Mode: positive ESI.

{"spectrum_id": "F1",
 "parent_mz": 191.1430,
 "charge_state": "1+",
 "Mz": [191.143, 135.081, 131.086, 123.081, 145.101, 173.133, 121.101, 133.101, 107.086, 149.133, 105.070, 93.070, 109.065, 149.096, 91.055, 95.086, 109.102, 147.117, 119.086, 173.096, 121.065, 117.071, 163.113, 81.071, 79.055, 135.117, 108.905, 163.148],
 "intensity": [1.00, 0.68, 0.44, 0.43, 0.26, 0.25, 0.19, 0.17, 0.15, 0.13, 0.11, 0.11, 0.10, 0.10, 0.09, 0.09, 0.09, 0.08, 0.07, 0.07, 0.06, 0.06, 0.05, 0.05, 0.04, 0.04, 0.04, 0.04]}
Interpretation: The ion is C13H19O+. tR 10.0 min.
Annotated peaks: m/z 79.055 C6H7+; m/z 81.071 C6H9+; m/z 91.055 C7H7+; m/z 93.070 C7H9+ (C6H10O lost); m/z 95.086 C7H11+ (C6H8O lost); m/z 105.070 C8H9+ (C5H10O lost); m/z 107.086 C8H11+ (C5H8O lost); m/z 109.065 C7H9O+ (C6H10 lost); m/z 109.102 C8H13+ (C5H6O lost); m/z 117.071 C9H9+ (C4H10O lost); m/z 119.086 C9H11+ (C4H8O lost); m/z 121.065 C8H9O+ (C5H10 lost); m/z 123.081 C8H11O+ (C5H8 lost); m/z 131.086 C10H11+ (C3H8O lost); m/z 135.081 C9H11O+ (C4H8 lost); m/z 135.117 C10H15+ (C3H4O lost); m/z 147.117 C11H15+ (C2H4O lost); m/z 149.096 C10H13O+ (C3H6 lost); m/z 149.133 C11H17+ (C2H2O lost); m/z 163.113 C11H15O+ (C2H4 lost); m/z 163.148 C12H19+ (CO lost); m/z 173.133 C13H17+ (H2O lost); m/z 191.143 C13H19O+ (precursor)

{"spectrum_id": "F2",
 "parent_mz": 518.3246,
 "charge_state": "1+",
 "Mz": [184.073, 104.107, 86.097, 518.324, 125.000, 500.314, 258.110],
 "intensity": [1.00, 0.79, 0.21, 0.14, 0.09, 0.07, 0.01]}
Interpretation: Lipid: LPC 18:3 (C26H48NO7P, [M+H]+). tR 9.7 min.
Annotated peaks: m/z 86.097 C5H12N+; m/z 104.107 C5H14NO+; m/z 125.000 C2H6O4P+; m/z 184.073 C5H15NO4P+; m/z 500.314 C26H47NO6P+ (H2O lost); m/z 518.324 C26H49NO7P+ (precursor)

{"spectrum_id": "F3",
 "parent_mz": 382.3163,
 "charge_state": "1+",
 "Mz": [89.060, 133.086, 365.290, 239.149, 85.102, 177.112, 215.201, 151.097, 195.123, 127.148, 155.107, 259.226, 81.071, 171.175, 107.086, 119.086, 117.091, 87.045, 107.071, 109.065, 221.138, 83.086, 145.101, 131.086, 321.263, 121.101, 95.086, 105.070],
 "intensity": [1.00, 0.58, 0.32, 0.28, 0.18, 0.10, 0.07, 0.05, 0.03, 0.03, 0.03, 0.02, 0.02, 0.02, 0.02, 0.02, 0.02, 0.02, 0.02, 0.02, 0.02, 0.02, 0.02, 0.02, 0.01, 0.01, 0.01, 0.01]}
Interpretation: C19H44NO6+; most likely C19H40O6 as [M+NH4]+. No structure assigned. tR 10.0 min.
Annotated peaks: m/z 85.102 C6H13+; m/z 89.060 C4H9O2+; m/z 151.097 C6H15O4+; m/z 177.112 C8H17O4+; m/z 239.149 C10H23O6+; m/z 365.290 C19H41O6+ (NH3 lost)
Chance of each structure for C19H40O6 [M+NH4]+: 3,6,9,12,15-Pentaoxatetracosan-1-ol, CCCCCCCCCOCCOCCOCCOCCOCCO, p=30%; CC(C)CCCCCCOCCOCCOCCOCCOCCO, p=5%; CCCCCC(C)CCOCCOCCOCCOCCOCCO, p=3%; none of these, p=62%

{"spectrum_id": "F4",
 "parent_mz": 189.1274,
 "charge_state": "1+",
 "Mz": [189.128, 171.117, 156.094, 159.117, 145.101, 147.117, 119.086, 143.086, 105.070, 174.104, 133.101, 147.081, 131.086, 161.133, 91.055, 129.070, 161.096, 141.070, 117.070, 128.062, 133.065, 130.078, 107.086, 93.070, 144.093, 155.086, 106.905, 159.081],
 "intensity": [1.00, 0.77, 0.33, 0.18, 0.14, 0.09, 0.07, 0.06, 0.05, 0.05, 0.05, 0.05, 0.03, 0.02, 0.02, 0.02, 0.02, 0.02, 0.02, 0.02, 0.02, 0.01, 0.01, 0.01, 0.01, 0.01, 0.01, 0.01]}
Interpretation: The ion is C13H17O+. tR 9.8 min.
Annotated peaks: m/z 105.070 C8H9+ (C5H8O lost); m/z 119.086 C9H11+ (C4H6O lost); m/z 131.086 C10H11+ (C3H6O lost); m/z 143.086 C11H11+ (C2H6O lost); m/z 147.081 C10H11O+ (C3H6 lost); m/z 147.117 C11H15+ (C2H2O lost); m/z 156.094 C12H12+•; m/z 159.117 C12H15+ (CH2O lost); m/z 171.117 C13H15+ (H2O lost); m/z 189.128 C13H17O+ (precursor)

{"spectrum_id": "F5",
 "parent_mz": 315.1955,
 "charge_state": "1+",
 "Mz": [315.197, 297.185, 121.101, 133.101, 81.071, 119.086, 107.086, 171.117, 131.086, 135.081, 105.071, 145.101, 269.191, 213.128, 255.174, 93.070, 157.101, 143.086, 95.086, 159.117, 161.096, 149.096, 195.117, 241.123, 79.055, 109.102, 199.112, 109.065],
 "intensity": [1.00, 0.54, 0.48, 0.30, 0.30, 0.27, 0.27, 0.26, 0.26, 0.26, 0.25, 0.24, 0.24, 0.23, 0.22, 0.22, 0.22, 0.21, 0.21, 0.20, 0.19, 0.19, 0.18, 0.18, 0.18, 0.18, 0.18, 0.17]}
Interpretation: The ion is C20H27O3+. tR 9.8 min.
Annotated peaks: m/z 79.055 C6H7+; m/z 81.071 C6H9+; m/z 93.070 C7H9+; m/z 95.086 C7H11+; m/z 105.071 C8H9+; m/z 107.086 C8H11+; m/z 109.065 C7H9O+; m/z 109.102 C8H13+; m/z 119.086 C9H11+; m/z 131.086 C10H11+; m/z 135.081 C9H11O+; m/z 143.086 C11H11+; m/z 149.096 C10H13O+; m/z 157.101 C12H13+; m/z 159.117 C12H15+; m/z 161.096 C11H13O+; m/z 171.117 C13H15+; m/z 195.117 C15H15+; m/z 199.112 C14H15O+; m/z 213.128 C15H17O+; m/z 241.123 C16H17O2+ (C4H10O lost); m/z 255.174 C18H23O+ (C2H4O2 lost); m/z 269.191 C19H25O+ (CH2O2 lost); m/z 297.185 C20H25O2+ (H2O lost); m/z 315.197 C20H27O3+ (precursor)

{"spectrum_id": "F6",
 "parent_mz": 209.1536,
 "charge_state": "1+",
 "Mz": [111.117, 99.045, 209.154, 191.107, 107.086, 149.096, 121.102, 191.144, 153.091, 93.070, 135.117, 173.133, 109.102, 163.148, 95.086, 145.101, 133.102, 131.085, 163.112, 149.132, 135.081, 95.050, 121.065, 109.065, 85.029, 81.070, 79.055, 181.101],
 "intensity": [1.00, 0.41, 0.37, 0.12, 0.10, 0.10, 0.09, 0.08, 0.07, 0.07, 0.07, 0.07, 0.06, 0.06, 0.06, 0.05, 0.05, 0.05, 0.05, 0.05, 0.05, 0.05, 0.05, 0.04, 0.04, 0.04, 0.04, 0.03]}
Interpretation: The ion is C13H21O2+. tR 9.8 min.
Annotated peaks: m/z 81.070 C6H9+; m/z 85.029 C4H5O2+; m/z 93.070 C7H9+; m/z 95.050 C6H7O+; m/z 95.086 C7H11+; m/z 99.045 C5H7O2+; m/z 107.086 C8H11+; m/z 109.065 C7H9O+; m/z 109.102 C8H13+; m/z 111.117 C8H15+ (C5H6O2 lost); m/z 121.065 C8H9O+ (C5H12O lost); m/z 131.085 C10H11+ (C3H10O2 lost); m/z 135.081 C9H11O+ (C4H10O lost); m/z 135.117 C10H15+ (C3H6O2 lost); m/z 149.096 C10H13O+ (C3H8O lost); m/z 149.132 C11H17+ (C2H4O2 lost); m/z 153.091 C9H13O2+ (C4H8 lost); m/z 163.112 C11H15O+ (C2H6O lost); m/z 163.148 C12H19+ (CH2O2 lost); m/z 173.133 C13H17+ (2 H2O lost); m/z 191.144 C13H19O+ (H2O lost); m/z 209.154 C13H21O2+ (precursor)

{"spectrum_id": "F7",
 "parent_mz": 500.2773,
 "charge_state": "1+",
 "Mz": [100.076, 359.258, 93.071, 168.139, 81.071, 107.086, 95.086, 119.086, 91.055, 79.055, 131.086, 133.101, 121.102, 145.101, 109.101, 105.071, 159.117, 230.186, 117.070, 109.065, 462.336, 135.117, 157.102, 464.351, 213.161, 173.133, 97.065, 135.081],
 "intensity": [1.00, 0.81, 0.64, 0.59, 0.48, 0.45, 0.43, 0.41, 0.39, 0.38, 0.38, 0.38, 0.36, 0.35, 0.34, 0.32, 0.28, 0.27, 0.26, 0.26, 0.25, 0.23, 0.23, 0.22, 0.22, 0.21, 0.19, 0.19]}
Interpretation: [M+H]+ of LPE 20:5, C25H42NO7P (rule-based lipid annotation). Double-bond position and branching are not determined. tR 9.8 min.
Annotated peaks: m/z 79.055 C6H7+; m/z 81.071 C6H9+; m/z 91.055 C7H7+; m/z 93.071 C7H9+; m/z 95.086 C7H11+; m/z 97.065 C6H9O+; m/z 100.076 C5H10NO+; m/z 105.071 C8H9+; m/z 107.086 C8H11+; m/z 109.065 C7H9O+; m/z 109.101 C8H13+; m/z 117.070 C9H9+; m/z 119.086 C9H11+; m/z 131.086 C10H11+; m/z 135.081 C9H11O+; m/z 135.117 C10H15+; m/z 157.102 C12H13+; m/z 159.117 C12H15+; m/z 168.139 C10H18NO+; m/z 173.133 C13H17+; m/z 359.258 C23H35O3+

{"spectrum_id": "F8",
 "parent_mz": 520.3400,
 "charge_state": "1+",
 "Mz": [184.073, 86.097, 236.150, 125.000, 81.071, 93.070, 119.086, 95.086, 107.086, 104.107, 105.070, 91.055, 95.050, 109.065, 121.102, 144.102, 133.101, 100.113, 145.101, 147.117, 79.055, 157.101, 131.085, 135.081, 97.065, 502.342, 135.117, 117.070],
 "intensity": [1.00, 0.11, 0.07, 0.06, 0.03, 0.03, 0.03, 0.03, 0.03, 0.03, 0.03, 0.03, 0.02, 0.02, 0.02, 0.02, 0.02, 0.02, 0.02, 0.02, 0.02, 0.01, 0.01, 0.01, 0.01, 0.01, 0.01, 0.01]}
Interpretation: Fragments are those of a lysophosphatidylcholine. Mass fits LPC 18:2, C26H50NO7P, as [M+H]+. tR 10.0 min.
Annotated peaks: m/z 86.097 C5H12N+; m/z 125.000 C2H6O4P+; m/z 184.073 C5H15NO4P+

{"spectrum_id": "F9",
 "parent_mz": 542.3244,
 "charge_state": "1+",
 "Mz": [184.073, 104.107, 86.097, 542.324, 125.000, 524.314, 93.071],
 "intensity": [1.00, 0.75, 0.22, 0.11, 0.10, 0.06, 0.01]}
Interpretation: Level 3: LPC 20:5 | C28H48NO7P | [M+H]+. The chain is known only by its carbons and double bonds. tR 9.8 min.
Annotated peaks: m/z 86.097 C5H12N+; m/z 104.107 C5H14NO+; m/z 125.000 C2H6O4P+; m/z 184.073 C5H15NO4P+; m/z 524.314 C28H47NO6P+ (H2O lost); m/z 542.324 C28H49NO7P+ (precursor)

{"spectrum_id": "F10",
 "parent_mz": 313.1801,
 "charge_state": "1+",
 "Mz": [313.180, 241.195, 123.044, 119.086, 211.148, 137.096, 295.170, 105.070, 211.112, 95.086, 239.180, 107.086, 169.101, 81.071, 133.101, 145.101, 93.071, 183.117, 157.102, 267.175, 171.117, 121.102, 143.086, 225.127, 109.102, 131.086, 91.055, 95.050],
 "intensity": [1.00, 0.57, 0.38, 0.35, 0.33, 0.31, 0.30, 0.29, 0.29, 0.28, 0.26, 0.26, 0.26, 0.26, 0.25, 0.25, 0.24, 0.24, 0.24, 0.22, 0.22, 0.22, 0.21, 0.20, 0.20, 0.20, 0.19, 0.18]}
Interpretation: The ion is C20H25O3+. tR 9.9 min.
Annotated peaks: m/z 81.071 C6H9+; m/z 91.055 C7H7+; m/z 93.071 C7H9+; m/z 95.050 C6H7O+; m/z 95.086 C7H11+; m/z 105.070 C8H9+; m/z 107.086 C8H11+; m/z 109.102 C8H13+; m/z 119.086 C9H11+; m/z 123.044 C7H7O2+; m/z 131.086 C10H11+; m/z 137.096 C9H13O+; m/z 143.086 C11H11+; m/z 157.102 C12H13+; m/z 169.101 C13H13+; m/z 171.117 C13H15+; m/z 183.117 C14H15+; m/z 211.112 C15H15O+; m/z 211.148 C16H19+; m/z 225.127 C16H17O+ (C4H8O2 lost); m/z 239.180 C18H23+ (C2H2O3 lost); m/z 241.195 C18H25+ (C2O3 lost); m/z 267.175 C19H23O+ (CH2O2 lost); m/z 295.170 C20H23O2+ (H2O lost); m/z 313.180 C20H25O3+ (precursor)

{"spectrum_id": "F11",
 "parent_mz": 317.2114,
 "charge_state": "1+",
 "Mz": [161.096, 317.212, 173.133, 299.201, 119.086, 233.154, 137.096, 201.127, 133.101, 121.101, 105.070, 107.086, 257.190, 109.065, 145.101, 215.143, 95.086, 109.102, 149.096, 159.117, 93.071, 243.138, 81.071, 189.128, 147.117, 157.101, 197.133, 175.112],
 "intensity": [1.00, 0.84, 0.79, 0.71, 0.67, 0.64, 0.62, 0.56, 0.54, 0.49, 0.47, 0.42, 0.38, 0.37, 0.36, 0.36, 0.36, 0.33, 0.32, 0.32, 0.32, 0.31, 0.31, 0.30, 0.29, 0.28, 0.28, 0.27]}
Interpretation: The ion is C20H29O3+. tR 9.8 min.
Annotated peaks: m/z 81.071 C6H9+; m/z 93.071 C7H9+; m/z 95.086 C7H11+; m/z 105.070 C8H9+; m/z 107.086 C8H11+; m/z 109.065 C7H9O+; m/z 109.102 C8H13+; m/z 119.086 C9H11+; m/z 137.096 C9H13O+; m/z 147.117 C11H15+; m/z 149.096 C10H13O+; m/z 157.101 C12H13+; m/z 159.117 C12H15+; m/z 161.096 C11H13O+; m/z 173.133 C13H17+; m/z 175.112 C12H15O+; m/z 189.128 C13H17O+; m/z 197.133 C15H17+; m/z 201.127 C14H17O+; m/z 215.143 C15H19O+; m/z 233.154 C15H21O2+ (C5H8O lost); m/z 243.138 C16H19O2+ (C4H10O lost); m/z 257.190 C18H25O+ (C2H4O2 lost); m/z 299.201 C20H27O2+ (H2O lost); m/z 317.212 C20H29O3+ (precursor)

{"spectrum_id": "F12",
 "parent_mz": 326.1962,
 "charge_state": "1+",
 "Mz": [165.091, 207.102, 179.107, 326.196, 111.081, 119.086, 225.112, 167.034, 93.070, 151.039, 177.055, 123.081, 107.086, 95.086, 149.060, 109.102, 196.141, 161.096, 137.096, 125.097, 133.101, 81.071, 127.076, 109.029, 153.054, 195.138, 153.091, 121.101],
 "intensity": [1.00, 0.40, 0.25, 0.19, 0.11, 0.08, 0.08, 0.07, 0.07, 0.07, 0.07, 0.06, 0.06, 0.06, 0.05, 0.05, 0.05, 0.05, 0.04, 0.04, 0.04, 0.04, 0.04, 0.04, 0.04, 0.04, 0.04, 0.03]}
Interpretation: The ion is C17H28NO5+. tR 9.8 min.
Annotated peaks: m/z 81.071 C6H9+; m/z 93.070 C7H9+; m/z 95.086 C7H11+; m/z 107.086 C8H11+; m/z 109.102 C8H13+; m/z 111.081 C7H11O+; m/z 119.086 C9H11+; m/z 123.081 C8H11O+; m/z 125.097 C8H13O+; m/z 137.096 C9H13O+; m/z 149.060 C9H9O2+; m/z 151.039 C8H7O3+; m/z 161.096 C11H13O+; m/z 165.091 C10H13O2+; m/z 167.034 C8H7O4+; m/z 177.055 C10H9O3+; m/z 179.107 C11H15O2+; m/z 207.102 C12H15O3+; m/z 225.112 C12H17O4+; m/z 326.196 C17H28NO5+ (precursor)

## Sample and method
Source given for the study: environmental samples
Mass spectrometer: Q Exactive
Preparation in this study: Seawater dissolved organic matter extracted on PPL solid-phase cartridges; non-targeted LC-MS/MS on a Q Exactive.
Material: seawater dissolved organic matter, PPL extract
Extract: PPL solid-phase extraction
Setting: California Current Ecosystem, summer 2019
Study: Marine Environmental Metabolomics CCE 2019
